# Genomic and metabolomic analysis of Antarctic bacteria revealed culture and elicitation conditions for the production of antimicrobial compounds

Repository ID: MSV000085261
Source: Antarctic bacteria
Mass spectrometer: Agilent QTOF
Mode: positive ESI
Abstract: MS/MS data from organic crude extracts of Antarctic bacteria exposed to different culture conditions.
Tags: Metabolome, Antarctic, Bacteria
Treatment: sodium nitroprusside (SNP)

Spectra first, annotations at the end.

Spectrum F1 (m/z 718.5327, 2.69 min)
{718.5366, 999} <C39H77NO8P+ (precursor)>
{577.5172, 684} <C37H69O4+>
{578.5209, 319}
{579.5220, 82}
{95.0908, 33}
{57.0679, 32}
{580.5257, 23}
Spectrum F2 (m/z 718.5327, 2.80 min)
{718.5396, 999} <C39H77NO8P+ (precursor)>
{577.5191, 942} <C37H69O4+>
{578.5218, 332}
{579.5209, 51}
Spectrum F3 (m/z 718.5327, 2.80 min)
{577.5208, 999} <C37H69O4+>
{578.5231, 524} <C33H73NO4P+>
{579.5219, 102}
Spectrum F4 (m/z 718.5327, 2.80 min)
{577.5177, 999} <C37H69O4+>
{95.0846, 871} <C7H11+>
{57.0694, 808} <C4H9+>
{81.0691, 795} <C6H9+>
{578.5217, 764} <C33H73NO4P+>
{83.0858, 619} <C6H11+>
{69.0695, 592} <C5H9+>
{71.0849, 445} <C5H11+>
{239.2352, 440} <C16H31O+>
{109.1003, 420} <C8H13+>
Spectrum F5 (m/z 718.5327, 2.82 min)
{577.5130, 999}
{57.0703, 861} <C4H9+>
{97.1015, 736} <C7H13+>
{95.0845, 717} <C7H11+>
{69.0701, 677} <C5H9+>
{578.5218, 503} <C33H73NO4P+>
{71.0856, 484} <C5H11+>
{83.0865, 483} <C6H11+>
{123.1138, 417}
{239.2341, 348} <C16H31O+>
Spectrum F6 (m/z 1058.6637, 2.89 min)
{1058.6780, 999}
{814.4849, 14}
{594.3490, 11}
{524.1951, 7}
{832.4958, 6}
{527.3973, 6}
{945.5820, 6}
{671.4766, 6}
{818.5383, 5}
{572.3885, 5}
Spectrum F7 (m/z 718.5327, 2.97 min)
{718.5341, 999} <C39H77NO8P+ (precursor)>
{577.5187, 909} <C37H69O4+>
{578.5180, 485}
{579.5237, 193}
{69.0661, 72}
{281.1504, 72}
{249.1730, 38}
{384.1066, 31}
{62.0582, 30}
Spectrum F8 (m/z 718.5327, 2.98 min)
{577.5148, 999} <C37H69O4+>
{578.5220, 577} <C33H73NO4P+>
{579.5236, 126}
{718.5294, 64} <C39H77NO8P+ (precursor)>
{95.0850, 40} <C7H11+>
{163.1406, 34}
Spectrum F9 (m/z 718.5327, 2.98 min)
{57.0692, 999} <C4H9+>
{578.5177, 847}
{577.5153, 694} <C37H69O4+>
{97.1004, 622} <C7H13+>
{71.0857, 598} <C5H11+>
{109.1005, 524} <C8H13+>
{95.0854, 425} <C7H11+>
{85.1010, 423} <C6H13+>
{83.0855, 401} <C6H11+>
{81.0702, 377} <C6H9+>
Spectrum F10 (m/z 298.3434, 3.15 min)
{74.0966, 999} <C4H12N+>
{57.0704, 320} <C4H9+>
{58.0644, 183} <C3H8N+>
{55.0541, 104} <C4H7+>
{75.0961, 91}
{298.3446, 81} <C20H44N+ (precursor)>
{60.0802, 77} <C3H10N+>
{71.0833, 69}
{74.0381, 53}
{106.0840, 50}
Spectrum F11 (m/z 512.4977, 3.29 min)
{512.5011, 999} <C32H66NO3+ (precursor)>
{256.2630, 246} <C16H34NO+>
{283.2630, 216} <C18H35O2+>
{228.2364, 46}
{88.0765, 45} <C4H10NO+>
{89.0664, 41}
{311.2960, 38} <C20H39O2+>
{257.2740, 32}
{57.0685, 31} <C4H9+>
{95.0844, 30} <C7H11+>
Spectrum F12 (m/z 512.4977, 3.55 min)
{256.2627, 999} <C16H34NO+>
{283.2610, 891} <C18H35O2+>
{57.0704, 616} <C4H9+>
{284.2634, 316}
{102.0904, 300}
{88.0776, 294}
{257.2676, 207}
{274.2749, 173} <C16H36NO2+>
{258.2694, 166}
{95.0907, 121}
Spectrum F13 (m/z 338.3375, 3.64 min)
{55.0545, 999} <C4H7+>
{57.0697, 968} <C4H9+>
{69.0700, 488} <C5H9+>
{83.0525, 206}
{93.0683, 200} <C7H9+>
{67.0536, 176} <C5H7+>
{71.0860, 174} <C5H11+>
{83.0845, 120} <C6H11+>
{86.0604, 107} <C4H8NO+>
{107.0806, 100}
Spectrum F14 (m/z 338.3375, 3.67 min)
{55.0549, 999} <C4H7+>
{57.0701, 722} <C4H9+>
{69.0707, 699} <C5H9+>
{71.0848, 444} <C5H11+>
{97.0985, 389}
{56.0570, 266}
{83.0900, 249}
{107.0894, 157}
{67.0545, 125} <C5H7+>
{95.0855, 125} <C7H11+>
Spectrum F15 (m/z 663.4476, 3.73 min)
{607.3905, 999} <C38H56O4P+>
{663.4537, 700} <C42H64O4P+ (precursor)>
{551.3287, 411} <C34H48O4P+>
{608.3963, 299}
{495.2644, 297} <C30H40O4P+>
{552.3317, 99}
{609.3954, 80}
{496.2685, 47}
{439.2009, 45} <C26H32O4P+>
{57.0705, 45}
Spectrum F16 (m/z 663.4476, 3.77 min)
{607.3925, 999} <C38H56O4P+>
{663.4558, 772} <C42H64O4P+ (precursor)>
{551.3290, 437} <C34H48O4P+>
{608.3885, 350}
{495.2671, 177} <C30H40O4P+>
{552.3298, 149}
{609.3950, 118}
{439.2107, 90}
{496.2676, 60}
{58.0711, 39}
Spectrum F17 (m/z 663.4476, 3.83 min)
{495.2624, 999} <C30H40O4P+>
{439.1984, 481} <C26H32O4P+>
{57.0699, 358} <C4H9+>
{496.2664, 358}
{551.3286, 273} <C34H48O4P+>
{383.1343, 168}
{552.3407, 145}
{440.2020, 137}
{497.2719, 93}
{553.3326, 64}
Spectrum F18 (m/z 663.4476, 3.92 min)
{607.3879, 999} <C38H56O4P+>
{663.4516, 831} <C42H64O4P+ (precursor)>
{551.3257, 637} <C34H48O4P+>
{608.3921, 543}
{495.2665, 265} <C30H40O4P+>
{301.1546, 156}
{552.3338, 134}
{57.0689, 100}
{609.3995, 99} <C38H58O4P+>
{439.1934, 97}
Spectrum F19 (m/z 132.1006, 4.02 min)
{58.0653, 999} <C3H8N+>
{59.0728, 128}
{56.0495, 104} <C3H6N+>
{60.0821, 91} <C3H10N+>
{73.0260, 60}
{56.9351, 32}

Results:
F1 (718.5327): Fragments are those of a phosphatidylethanolamine. Mass fits PE 34:1, C39H76NO8P, as [M+H]+. Sum composition; the individual chains are not resolved.
F2 (718.5327): [M+H]+ of PE 34:1, C39H76NO8P (rule-based lipid annotation). Sum composition; the individual chains are not resolved.
F3 (718.5327): PE 34:1, C39H76NO8P, [M+H]+; phosphatidylethanolamine by its class-specific fragments.
F4 (718.5327): phosphatidylethanolamine; PE 34:1; C39H76NO8P; [M+H]+. Only the total of carbons and double bonds is known.
F5 (718.5327): Lipid: PE 34:1 (C39H76NO8P, [M+H]+). Sum composition; the individual chains are not resolved.
F6 (1058.6637): Surfactin C, CC(C)CCCCCCCCCC1CC(O)=NC(CCC(=O)O)C(O)=NC(CC(C)C)C(O)=NC(CC(C)C)C(O)=NC(C(C)C)C(O)=NC(CC(=O)O)C(O)=NC(CC(C)C)C(O)=NC(CC(C)C)C(=O)O1 or a close isomer (C53H93N7O13, [M+Na]+). Likely class: Peptidomimetics.
Candidates for C53H93N7O13 [M+Na]+, with the chance of each: Surfactin C, CC(C)CCCCCCCCCC1CC(O)=NC(CCC(=O)O)C(O)=NC(CC(C)C)C(O)=NC(CC(C)C)C(O)=NC(C(C)C)C(O)=NC(CC(=O)O)C(O)=NC(CC(C)C)C(O)=NC(CC(C)C)C(=O)O1, p=49%; CCC(C)CCCCCCCCC1CC(O)=NC(CCC(=O)O)C(O)=NC(CC(C)C)C(O)=NC(CC(C)C)C(O)=NC(C(C)C)C(O)=NC(CC(=O)O)C(O)=NC(CC(C)C)C(O)=NC(CC(C)C)C(=O)O1, p=5%; none of these, p=46%
F7 (718.5327): phosphatidylethanolamine; PE 34:1; C39H76NO8P; [M+H]+. Only the total of carbons and double bonds is known.
F8 (718.5327): Fragments are those of a phosphatidylethanolamine. Mass fits PE 34:1, C39H76NO8P, as [M+H]+.
F9 (718.5327): Fragments are those of a phosphatidylethanolamine. Mass fits PE 34:1, C39H76NO8P, as [M+H]+. Only the total of carbons and double bonds is known.
F10 (298.3434): Composition C20H44N+; not identified further. Likely class: Organonitrogen compounds.
F11 (512.4977): Composition C32H66NO3+; not identified further. Confidence 0.99.
F12 (512.4977): Composition C32H66NO3+; not identified further. Likely class: Fatty Acyls.
F13 (338.3375): Likely formula C22H43NO ([M+H]+, ion C22H44NO+). Likely class: Fatty Acyls.
F14 (338.3375): Composition C22H44NO+; not identified further. Likely class: Fatty Acyls.
F15 (663.4476): [M+H]+, C42H63O4P, CC(C)(C)c1ccc(OP(=O)(Oc2ccc(C(C)(C)C)cc2C(C)(C)C)Oc2ccc(C(C)(C)C)cc2C(C)(C)C)c(C(C)(C)C)c1, Tris(2,4-di-tert-butylphenyl)phosphate [level 2]. Compound class: Organic acids and derivatives > Organic phosphoric acids and derivatives.
F16 (663.4476): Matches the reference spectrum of Tris(2,4-di-tert-butylphenyl)phosphate. Formula C42H63O4P, ion [M+H]+, structure CC(C)(C)c1ccc(OP(=O)(Oc2ccc(C(C)(C)C)cc2C(C)(C)C)Oc2ccc(C(C)(C)C)cc2C(C)(C)C)c(C(C)(C)C)c1. Compound class: Organic acids and derivatives / Organic phosphoric acids and derivatives.
F17 (663.4476): Composition C42H64O4P+; not identified further. Likely class: Organic phosphoric acids and derivatives. Confidence 0.95.
F18 (663.4476): C42H63O4P, [M+H]+: Tris(2,4-di-tert-butylphenyl)phosphate or an isomer (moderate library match). CC(C)(C)c1ccc(OP(=O)(Oc2ccc(C(C)(C)C)cc2C(C)(C)C)Oc2ccc(C(C)(C)C)cc2C(C)(C)C)c(C(C)(C)C)c1. (Organic acids and derivatives > Organic phosphoric acids and derivatives)
F19 (132.1006): Composition C6H14NO2+; not identified further. Confidence 1.00.
Candidates, with the chance of each: (2-hydroxy-3-oxopropyl)-trimethylazanium, C[N+](C)(C)CC(O)C=O as [M]+, p=4%; acetyloxymethyl(trimethyl)azanium, CC(=O)OC[N+](C)(C)C as [M]+, p=4%; Beta-alanine betaine, C[N+](C)(C)CCC(=O)[O-] as [M]+, p=4%; none of these, p=88%
